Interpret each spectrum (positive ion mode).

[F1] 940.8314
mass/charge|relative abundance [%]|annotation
88.113|13.5|
264.268|1.4|C18H34N+
547.474|1.3|C35H63O4+
549.485|1.5|C35H65O4+
551.508|2.1|C38H65NO+•
612.607|2.0|C42H78NO+
627.530|11.5|
629.552|2.9|C41H73O4+
923.773|4.0|
940.828|100.0|C60H110NO6+ (precursor)
Best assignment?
Ion formula C60H110NO6+; adduct and structure open. Eluted at 10.1 min.

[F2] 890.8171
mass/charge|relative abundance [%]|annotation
88.113|64.5|
575.502|4.0|C37H67O4+
577.518|100.0|C37H69O4+
579.535|7.4|C37H71O4+
591.500|5.5|C37H67O5+
603.535|11.1|C39H71O4+
605.547|16.9|C39H73O4+
617.511|4.3|
873.750|13.4|
Which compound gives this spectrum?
Ion formula C56H108NO6+; adduct and structure open. Eluted at 10.2 min.

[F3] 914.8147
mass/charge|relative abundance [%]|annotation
88.114|29.9|
339.288|5.5|C21H39O3+
575.502|3.1|C37H67O4+
601.518|9.0|C39H69O4+
603.534|44.5|C39H71O4+
615.495|5.2|C39H67O5+
627.532|6.0|C41H71O4+
879.741|3.9|
897.753|11.6|
914.805|100.0|
Which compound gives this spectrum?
Ion formula C58H108NO6+; adduct and structure open. Class: Glycerolipids. Eluted at 10.0 min.

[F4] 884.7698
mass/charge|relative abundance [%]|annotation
549.487|9.2|C35H65O4+
561.486|36.3|C36H65O4+
563.501|8.4|C36H67O4+
575.502|25.7|C37H67O4+
585.486|12.9|C38H65O4+
599.502|8.2|C39H67O4+
613.518|14.3|C40H69O4+
615.533|18.6|C40H71O4+
867.742|15.2|C56H99O6+ loss of NH3
884.767|100.0|C56H102NO6+ (precursor)
What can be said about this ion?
[M+NH4]+ of TG 53:5, C56H98O6 (rule-based lipid annotation). Eluted at 10.2 min.

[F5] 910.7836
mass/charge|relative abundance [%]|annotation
575.503|13.2|C37H67O4+
587.502|16.9|C38H67O4+
589.518|6.3|C38H69O4+
601.518|12.7|C39H69O4+
611.502|10.5|C40H67O4+
613.517|7.8|C40H69O4+
639.534|5.7|C42H71O4+
641.550|8.6|C42H73O4+
893.756|14.0|C58H101O6+ loss of NH3
910.784|100.0|C58H104NO6+ (precursor)
What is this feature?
[M+NH4]+ of TG 55:6, C58H100O6 (rule-based lipid annotation). Eluted at 10.3 min.

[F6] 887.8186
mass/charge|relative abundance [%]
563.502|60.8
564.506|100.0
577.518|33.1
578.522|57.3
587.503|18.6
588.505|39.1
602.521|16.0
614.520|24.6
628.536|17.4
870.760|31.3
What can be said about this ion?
No confident match or formula. Eluted at 10.4 min.

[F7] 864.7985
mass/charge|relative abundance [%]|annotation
88.113|76.9|
197.079|6.1|
264.266|4.4|
549.485|6.9|C35H65O4+
551.503|100.0|C35H67O4+
577.519|36.3|C37H69O4+
579.535|24.9|C37H71O4+
591.502|6.5|
612.603|4.6|
847.744|10.5|
Best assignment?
Ion formula C54H106NO6+; adduct and structure open. Eluted at 10.1 min.

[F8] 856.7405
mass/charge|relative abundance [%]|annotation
533.455|18.2|C34H61O4+
535.468|6.8|
547.470|21.9|C35H63O4+
557.454|8.1|C36H61O4+
559.471|12.3|C36H63O4+
585.485|16.5|C38H65O4+
587.502|27.1|C38H67O4+
601.517|11.4|C39H69O4+
839.710|14.3|C54H95O6+ loss of NH3
856.735|100.0|C54H98NO6+ (precursor)
What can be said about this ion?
Level 3: TG 51:5 | C54H94O6 | [M+NH4]+. Sum composition; the individual chains are not resolved. Eluted at 10.0 min.

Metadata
Organism: Homo sapiens
Genotype: vector control
Dose: 200 µM oleate for 24 h
Treatment: BSA-oleate
Strain: HuH-7_Lok
Medium: delipidated serum DMEM
Material: HuH-7_Lok liver cell line cells
Dataset: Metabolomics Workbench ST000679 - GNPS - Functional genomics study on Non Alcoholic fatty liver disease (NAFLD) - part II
